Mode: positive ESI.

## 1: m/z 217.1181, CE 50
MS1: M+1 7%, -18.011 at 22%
Tall (above 50% of base peak)	84.081 [C5H10N+]
Medium (10-50%)	72.081 [C4H10N+] 70.065 [C4H8N+]
Short (below 10%)	217.117 [C9H17N2O4+ precursor] 130.086 [C6H12NO2+ (loss of C3H5NO2)] 129.102 [C6H13N2O+ (loss of C3H4O3)] 85.065 [C5H9O+] 67.054 [C5H7+] 56.049 55.054 [C4H7+]
-> Ion C9H17N2O4+, likely [M+H]+ of C9H16N2O4; structure open. Likely class: Carboxylic acids and derivatives. RT 7.2 min.
Chance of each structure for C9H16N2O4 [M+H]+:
  0.05 2,5-Bis(acetylamino)pentanoic acid, CC(=O)NCCCC(NC(C)=O)C(=O)O
  0.04 6-acetamido-2-formamidohexanoic acid, CC(=O)NCCCCC(NC=O)C(=O)O
  0.03 6-amino-2-(2-oxopropanoylamino)hexanoic acid, CC(=O)C(=O)NC(CCCCN)C(=O)O (in silico)
  0.03 2-acetamido-6-formamidohexanoic acid, CC(=O)NC(CCCCNC=O)C(=O)O (in silico)
  0.85 none of these

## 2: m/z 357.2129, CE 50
Tall (above 50% of base peak)	84.081 [C5H10N+] 70.065 [C4H8N+]
Medium (10-50%)	183.149 [C10H19N2O+] 183.113 [C9H15N2O2+] 147.113 [C6H15N2O2+] 130.086 [C6H12NO2+] 129.102 [C6H13N2O+] 86.097 [C5H12N+] 84.044 [C4H6NO+] 72.081 [C4H10N+]
-> Ion C16H29N4O5+, likely [M+H]+ of C16H28N4O5; structure open. RT 7.2 min.
Chance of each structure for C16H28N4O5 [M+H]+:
  0.19 PyroGlu-Val-Lys, CC(C)C(NC(=O)C1CCC(=O)N1)C(=O)NC(CCCCN)C(=O)O
  0.81 none of these

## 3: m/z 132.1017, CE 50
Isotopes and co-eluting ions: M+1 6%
Tall (above 50% of base peak)	86.096 [C5H12N+ (loss of CH2O2)]
Medium (10-50%)	44.049 [C2H6N+ (loss of C4H8O2)]
Short (below 10%)	132.102 [C6H14NO2+ precursor] 86.060 69.070 [C5H9+ (loss of CH5NO2)] 57.033 56.049 43.054 [C3H7+ (loss of C3H7NO2)] 41.039 [C3H5+ (loss of C3H9NO2)]
-> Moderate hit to Leucine, CC(C)CC(N)C(=O)O; C6H13NO2 as [M+H]+. The formula is firmer than the structure. The spectrum does not separate it from Norleucine (CCCCC(N)C(=O)O). RT 7.2 min.

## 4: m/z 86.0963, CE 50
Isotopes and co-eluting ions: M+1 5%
Tall (above 50% of base peak)	86.096 [C5H12N+ precursor] 44.049 [C2H6N+ (loss of C3H6)]
Medium (10-50%)	69.070 [C5H9+ (loss of NH3)] 43.054 [C3H7+ (loss of C2H5N)] 41.038 [C3H5+ (loss of C2H7N)]
Short (below 10%)	58.065 57.057 42.034
-> Ion formula C5H12N+; adduct and structure open. Possibly formed in the source. RT 7.2 min.

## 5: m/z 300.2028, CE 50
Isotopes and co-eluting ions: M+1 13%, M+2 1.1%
Tall (above 50% of base peak)	98.096 [C6H12N+] 70.065 [C4H8N+]
Medium (10-50%)	300.203 [C13H26N5O3+ precursor] 175.119 [C6H15N4O2+] 141.102 [C7H13N2O+] 81.070 [C6H9+] 72.081 [C4H10N+] 55.054
Short (below 10%)	283.176 [C13H23N4O3+ (loss of NH3)] 158.092 [C6H12N3O2+]
-> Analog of isoleucylarginine (CCC(C)C(N)C(=O)NC(CCCN=C(N)N)C(=O)O); mass difference +12.0000, +C. Likely C13H25N5O3, observed as [M+H]+. The formula is firmer than the structure. RT 7.2 min.

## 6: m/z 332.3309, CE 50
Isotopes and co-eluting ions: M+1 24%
Tall (above 50% of base peak)	91.054 [C7H7+]
Medium (10-50%)	332.331 [C23H42N+ precursor] 240.269 [C16H34N+ (loss of C7H8)] 58.065 [C3H8N+]
Short (below 10%)	86.097
-> Ion formula C23H42N+; adduct and structure open. Likely class: Benzene and substituted derivatives. RT 7.2 min.

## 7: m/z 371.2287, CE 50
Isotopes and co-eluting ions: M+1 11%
Tall (above 50% of base peak)	86.096 [C5H12N+] 84.081 [C5H10N+]
Medium (10-50%)	371.228 [C17H31N4O5+ precursor] 197.129 [C10H17N2O2+] 147.113 [C6H15N2O2+] 130.086 [C6H12NO2+] 129.102 [C6H13N2O+] 84.044 [C4H6NO+] 70.065 [C4H8N+]
-> Level 3: related to the [M+H]+ ion of PyroGlu-Pro-Lys, NCCCCC(NC(=O)C1CCCN1C(=O)C1CCC(=O)N1)C(=O)O, with +CH4 (+16.0313 Da). Likely C17H30N4O5, observed as [M+H]+. Treat the relationship as a lead only. RT 7.2 min.

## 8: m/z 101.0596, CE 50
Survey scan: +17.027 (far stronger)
Tall (above 50% of base peak)	55.054 [C4H7+ (loss of CH2O2)]
Medium (10-50%)	101.060 [C5H9O2+ precursor] 59.049 [C3H7O+ (loss of C2H2O)]
Short (below 10%)	83.049 [C5H7O+ (loss of H2O)] 57.969 57.053 56.049 43.018 [C2H3O+ (loss of C3H6O)]
-> Ion C5H9O2+, likely [M+H]+ of C5H8O2; structure open. RT 7.2 min.
Chance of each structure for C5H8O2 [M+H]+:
  0.44 5-valerolactone, O=C1CCCCO1
  0.05 Gamma-Valerolactone, CC1CCC(=O)O1
  0.51 none of these

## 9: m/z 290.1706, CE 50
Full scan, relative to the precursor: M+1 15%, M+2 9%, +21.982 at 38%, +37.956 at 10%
Tall (above 50% of base peak)	173.129 [C8H17N2O2+] 72.081 [C4H10N+]
Medium (10-50%)	110.097 [C7H12N+] 86.096 [C5H12N+]
-> Ion C12H24N3O5+, likely [M+H]+ of C12H23N3O5; structure open. RT 7.2 min.

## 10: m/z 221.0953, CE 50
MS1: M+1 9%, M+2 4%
Tall (above 50% of base peak)	104.053 [C4H10NS+] 61.011 [C2H5S+] 56.049 [C3H6N+]
Medium (10-50%)	74.060 [C3H8NO+] 60.044 [C2H6NO+]
Short (below 10%)	173.092 [C7H13N2O3+ (loss of CH4S)] 150.058 [C5H12NO2S+ (loss of C3H5NO)] 99.056 [C4H7N2O+] 91.054 [C7H7+] 86.097 [C5H12N+]
-> Ion C8H17N2O3S+, likely [M+H]+ of C8H16N2O3S; structure open. Likely class: Carboxylic acids and derivatives. RT 7.2 min.
Chance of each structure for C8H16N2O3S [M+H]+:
  0.43 H-Met-Ala-OH, CSCCC(N)C(=O)NC(C)C(=O)O
  0.21 Alanyl-methionine, CSCCC(NC(=O)C(C)N)C(=O)O
  0.36 none of these

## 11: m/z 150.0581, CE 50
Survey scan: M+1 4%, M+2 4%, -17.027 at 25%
Tall (above 50% of base peak)	61.011 [C2H5S+ (loss of C3H7NO2)] 56.049 [C3H6N+ (loss of C2H6O2S)]
Medium (10-50%)	133.032 [C5H9O2S+ (loss of NH3)] 104.053 [C4H10NS+ (loss of CH2O2)] 102.055 [C4H8NO2+ (loss of CH4S)]
Short (below 10%)	102.088 101.899 87.026 [C4H7S+ (loss of CH5NO2)] 74.060 [C3H8NO+ (loss of C2H4OS)] 74.024 [C2H4NO2+ (loss of C3H8S)]
-> [M+H]+, C5H11NO2S, CSCCC(N)C(=O)O, Methionine [level 2]. RT 7.2 min.

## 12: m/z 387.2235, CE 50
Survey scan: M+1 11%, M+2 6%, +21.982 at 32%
Tall (above 50% of base peak)	70.065 [C4H8N+]
Medium (10-50%)	187.107 [C8H15N2O3+] 72.081 [C4H10N+]
Short (below 10%)	236.258 173.129 [C8H17N2O2+] 74.060 [C3H8NO+]
-> Ion C17H31N4O6+, likely [M+H]+ of C17H30N4O6; structure open. RT 7.2 min.
Chance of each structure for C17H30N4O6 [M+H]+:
  0.18 CC(NC(=O)C1CCCN1C(=O)C(NC(=O)C(N)C(C)O)C(C)C)C(=O)O (in silico)
  0.06 CC(C)C(NC(=O)C(N)C(C)O)C(=O)N1CCCC1C(=O)N(C)CC(=O)O
  0.76 none of these

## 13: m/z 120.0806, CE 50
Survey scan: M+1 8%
Tall (above 50% of base peak)	120.081 [C8H10N+ precursor] 103.054 [C8H7+ (loss of NH3)]
Medium (10-50%)	93.070 [C7H9+ (loss of HCN)]
Short (below 10%)	105.045 95.049 91.054 [C7H7+ (loss of CH3N)] 77.038 [C6H5+ (loss of C2H5N)] 74.060 56.049 [C3H6N+ (loss of C5H4)] 42.034 [C2H4N+ (loss of C6H6)]
-> Ion formula C8H10N+; adduct and structure open. Possibly formed in the source. RT 7.2 min.

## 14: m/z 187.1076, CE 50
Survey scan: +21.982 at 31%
Tall (above 50% of base peak)	70.065 [C4H8N+]
Medium (10-50%)	187.106 [C8H15N2O3+ precursor]
Short (below 10%)	151.086 [C8H11N2O+ (loss of 2 H2O)] 72.081 [C4H10N+] 43.025
-> Ion formula C8H15N2O3+; adduct and structure open. Possibly formed in the source. RT 7.2 min.

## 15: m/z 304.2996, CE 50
Tall (above 50% of base peak)	91.054 [C7H7+]
Medium (10-50%)	304.300 [C21H38N+ precursor] 212.237 [C14H30N+ (loss of C7H8)] 173.128 110.097 [C7H12N+] 84.081 [C5H10N+] 61.010 58.065 [C3H8N+] 56.049 [C3H6N+]
Short (below 10%)	130.086
-> Benzododecinium, CCCCCCCCCCCC[N+](C)(C)Cc1ccccc1 or a close isomer (C21H38N, [M]+). Likely class: Benzene and substituted derivatives. RT 7.2 min.
Chance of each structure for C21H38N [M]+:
  0.91 Benzododecinium, CCCCCCCCCCCC[N+](C)(C)Cc1ccccc1
  0.09 none of these

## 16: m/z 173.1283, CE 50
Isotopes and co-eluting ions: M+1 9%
Tall (above 50% of base peak)	128.107 [C7H14NO+ (loss of CH3NO)] 87.055 [C3H7N2O+ (loss of C5H10O)] 86.096 [C5H12N+ (loss of C3H5NO2)] 60.044 [C2H6NO+] 44.049 [C2H6N+]
Medium (10-50%)	110.097 [C7H12N+ (loss of CH5NO2)] 72.044 [C3H6NO+] 70.065 [C4H8N+] 56.049 [C3H6N+] 54.034 [C3H4N+]
-> Ion formula C8H17N2O2+; adduct and structure open. RT 7.2 min.

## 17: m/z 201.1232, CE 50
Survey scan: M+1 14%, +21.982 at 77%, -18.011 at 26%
Tall (above 50% of base peak)	86.096 [C5H12N+]
Medium (10-50%)	173.128 [C8H17N2O2+ (loss of CO)] 72.081 [C4H10N+] 60.044 [C2H6NO+]
Short (below 10%)	201.122 [C9H17N2O3+ precursor] 172.097 [C8H14NO3+ (loss of CH3N)] 128.107 [C7H14NO+ (loss of C2H3NO2)] 84.081 [C5H10N+] 74.060 [C3H8NO+] 56.049 [C3H6N+]
-> Ion formula C9H17N2O3+; adduct and structure open. RT 7.2 min.

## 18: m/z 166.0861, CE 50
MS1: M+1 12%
Tall (above 50% of base peak)	120.081 [C8H10N+ (loss of CH2O2)]
Medium (10-50%)	103.054 [C8H7+ (loss of CH5NO2)]
Short (below 10%)	107.049 [C7H7O+ (loss of C2H5NO)] 93.070 [C7H9+ (loss of C2H3NO2)] 79.054 [C6H7+ (loss of C3H5NO2)]
-> Phenylalanine, C9H11NO2, [M+H]+, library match (level 2). SMILES NC(Cc1ccccc1)C(=O)O. Class: Carboxylic acids and derivatives. RT 7.2 min.

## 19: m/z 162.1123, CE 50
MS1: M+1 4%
Tall (above 50% of base peak)	162.113 [C7H16NO3+ precursor] 103.039 [C4H7O3+ (loss of C3H9N)] 60.081 [C3H10N+]
Medium (10-50%)	102.091 [C5H12NO+ (loss of C2H4O2)] 85.028 [C4H5O2+ (loss of C3H11NO)] 43.018 [C2H3O+]
Short (below 10%)	118.032 62.925 57.034 [C3H5O+]
-> Ion formula C7H16NO3+; adduct and structure open. RT 7.2 min.

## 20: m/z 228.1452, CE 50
Tall (above 50% of base peak)	169.097 [C8H13N2O2+ (loss of CH5N3)] 141.102 [C7H13N2O+ (loss of C2H5N3O)] 70.065 [C4H8N+]
Medium (10-50%)	228.148 [C9H18N5O2+ precursor] 211.144 127.087 [C6H11N2O+] 99.092 [C5H11N2+] 99.055 [C4H7N2O+] 98.060 [C5H8NO+] 84.081 [C5H10N+]
-> Ion C9H18N5O2+, likely [M+H]+ of C9H17N5O2; structure open. Likely class: Carboxylic acids and derivatives. RT 7.2 min.

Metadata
Species: Escherichia coli
MS platform: Thermo Orbitrap Exploris 240
Strain: clinical isolate
Treatment: untreated growth control
Material: culture supernatant
Time: 2 h
Run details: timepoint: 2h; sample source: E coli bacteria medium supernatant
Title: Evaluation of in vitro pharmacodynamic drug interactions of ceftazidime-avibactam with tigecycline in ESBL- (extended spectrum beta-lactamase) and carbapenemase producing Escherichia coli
